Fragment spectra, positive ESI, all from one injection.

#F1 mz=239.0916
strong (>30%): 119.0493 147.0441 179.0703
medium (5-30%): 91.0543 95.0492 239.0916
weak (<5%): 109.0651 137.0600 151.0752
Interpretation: Ion formula C12H15O5+; adduct and structure open. It comes off at 2.1 min. CE 30.
Annotated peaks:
239.0916: precursor
179.0703: C10H11O3+ (loss of C2H4O2)
151.0752: C9H11O2+ (loss of C3H4O3)
147.0441: C9H7O2+ (loss of C3H8O3)
119.0493: C8H7O+
95.0492: C6H7O+
91.0543: C7H7+

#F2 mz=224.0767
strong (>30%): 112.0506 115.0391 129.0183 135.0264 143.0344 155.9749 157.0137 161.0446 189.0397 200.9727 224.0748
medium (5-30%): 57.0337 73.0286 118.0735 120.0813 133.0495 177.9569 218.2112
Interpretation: Likely formula C7H10O7 ([M+NH4]+, ion C7H14NO7+). It comes off at 2.1 min. CE 30.
Annotated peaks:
224.0748: precursor
189.0397: C7H9O6+ (loss of H2O + NH3)
161.0446: C6H9O5+ (loss of CH5NO2)
157.0137: C6H5O5+ (loss of CH9NO2)
143.0344: C6H7O4+ (loss of CH7NO3)
133.0495: C5H9O4+ (loss of C2H5NO3)
129.0183: C5H5O4+ (loss of C2H9NO3)
115.0391: C5H7O3+
73.0286: C3H5O2+
57.0337: C3H5O+
Possible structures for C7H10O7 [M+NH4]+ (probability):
1-methoxypropane-1,2,3-tricarboxylic acid, COC(C(=O)O)C(CC(=O)O)C(=O)O 0.07
2-hydroxy-2-(2-methoxy-2-oxoethyl)butanedioic acid, COC(=O)CC(O)(CC(=O)O)C(=O)O 0.05
none of these 0.88

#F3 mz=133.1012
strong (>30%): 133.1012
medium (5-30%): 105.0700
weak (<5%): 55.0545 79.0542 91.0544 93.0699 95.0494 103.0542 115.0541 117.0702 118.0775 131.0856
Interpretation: Ion formula C10H13+; adduct and structure open. It comes off at 2.1 min. CE 30.
Annotated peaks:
133.1012: precursor
118.0775: C9H10+•
117.0702: C9H9+ (loss of CH4)
105.0700: C8H9+ (loss of C2H4)
93.0699: C7H9+ (loss of C3H4)
91.0544: C7H7+ (loss of C3H6)
79.0542: C6H7+ (loss of C4H6)

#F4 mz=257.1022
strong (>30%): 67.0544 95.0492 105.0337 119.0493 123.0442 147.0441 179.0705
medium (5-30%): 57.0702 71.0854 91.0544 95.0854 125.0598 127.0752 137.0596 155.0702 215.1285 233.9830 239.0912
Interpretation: Ion formula C12H17O6+; adduct and structure open. It comes off at 2.1 min. CE 30.
Annotated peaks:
239.0912: C12H15O5+ (loss of H2O)
179.0705: C10H11O3+ (loss of C2H6O3)
155.0702: C8H11O3+
147.0441: C9H7O2+
137.0596: C8H9O2+
127.0752: C7H11O2+
125.0598: C7H9O2+
123.0442: C7H7O2+
119.0493: C8H7O+
105.0337: C7H5O+
95.0854: C7H11+
95.0492: C6H7O+
91.0544: C7H7+
71.0854: C5H11+
67.0544: C5H7+
57.0702: C4H9+
Possible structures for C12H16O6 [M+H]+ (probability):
C=C(OC1CC(C(=O)OC)=CCC1O)C(=O)OC 0.14
COC(=O)C1=CC2OC(C)(C(=O)OC)OC2CC1 0.09
none of these 0.77

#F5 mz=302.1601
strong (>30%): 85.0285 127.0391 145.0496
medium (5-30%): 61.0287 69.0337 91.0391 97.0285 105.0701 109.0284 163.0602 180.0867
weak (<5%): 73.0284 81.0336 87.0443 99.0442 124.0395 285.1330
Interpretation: Putatively Phenylethyl 2-Glucoside (C14H20O6, [M+NH4]+): OCC1OC(OCCc2ccccc2)C(O)C(O)C1O Isomers are not excluded. It comes off at 2.1 min. CE 30.
Annotated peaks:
285.1330: C14H21O6+ (loss of NH3)
180.0867: C6H14NO5+
163.0602: C6H11O5+
145.0496: C6H9O4+
127.0391: C6H7O3+
109.0284: C6H5O2+
105.0701: C8H9+
99.0442: C5H7O2+
97.0285: C5H5O2+
91.0391: C3H7O3+
87.0443: C4H7O2+
85.0285: C4H5O2+
81.0336: C5H5O+
73.0284: C3H5O2+
69.0337: C4H5O+
61.0287: C2H5O2+

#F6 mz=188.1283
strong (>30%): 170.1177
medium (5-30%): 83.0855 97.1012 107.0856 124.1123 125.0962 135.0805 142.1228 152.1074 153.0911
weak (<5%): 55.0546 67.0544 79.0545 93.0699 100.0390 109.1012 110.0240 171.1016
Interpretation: Likely formula C9H17NO3 ([M+H]+, ion C9H18NO3+). It comes off at 2.1 min. CE 30.
Annotated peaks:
170.1177: C9H16NO2+ (loss of H2O)
153.0911: C9H13O2+ (loss of H2O + NH3)
152.1074: C9H14NO+ (loss of 2 H2O)
142.1228: C8H16NO+ (loss of CH2O2)
135.0805: C9H11O+ (loss of 2 H2O + NH3)
125.0962: C8H13O+ (loss of CH5NO2)
124.1123: C8H14N+ (loss of CH2O2 + H2O)
107.0856: C8H11+ (loss of CH7NO3)
97.1012: C7H13+ (loss of C2H5NO3)
83.0855: C6H11+
Possible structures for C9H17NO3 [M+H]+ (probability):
9-amino-9-oxononanoic acid, NC(=O)CCCCCCCC(=O)O 0.35
8-amino-7-oxononanoic acid, CC(N)C(=O)CCCCCC(=O)O 0.07
8-amino-2-methyl-8-oxooctanoic acid, CC(CCCCCC(N)=O)C(=O)O 0.05
none of these 0.53

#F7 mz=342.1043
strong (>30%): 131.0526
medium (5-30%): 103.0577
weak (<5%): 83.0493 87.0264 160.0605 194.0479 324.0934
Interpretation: Level 4: C12H23NO6S2 | [M+H]+. It comes off at 2.1 min. CE 30.
Annotated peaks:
131.0526: C6H11OS+
103.0577: C5H11S+
87.0264: C4H7S+

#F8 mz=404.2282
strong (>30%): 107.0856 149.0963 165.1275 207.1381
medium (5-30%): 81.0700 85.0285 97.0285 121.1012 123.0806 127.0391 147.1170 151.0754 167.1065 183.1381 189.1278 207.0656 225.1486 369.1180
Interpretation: Likely formula C19H30O8 ([M+NH4]+, ion C19H34NO8+). It comes off at 2.1 min. CE 30.
Annotated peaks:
225.1486: C13H21O3+
207.1381: C13H19O2+
207.0656: C11H11O4+
189.1278: C13H17O+
183.1381: C11H19O2+
167.1065: C10H15O2+
165.1275: C11H17O+
151.0754: C9H11O2+
149.0963: C10H13O+
147.1170: C11H15+
127.0391: C6H7O3+
123.0806: C8H11O+
121.1012: C9H13+
107.0856: C8H11+
97.0285: C5H5O2+
85.0285: C4H5O2+
81.0700: C6H9+

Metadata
Sample origin: Arabidopsis thaliana
Mass spectrometer: Thermo Q Exactive HF hybrid Orbitrap
Sample: material: plant tissue; method: HILIC amide, positive mode
Project: Arabidopsis Nit1 knockout metabolomics
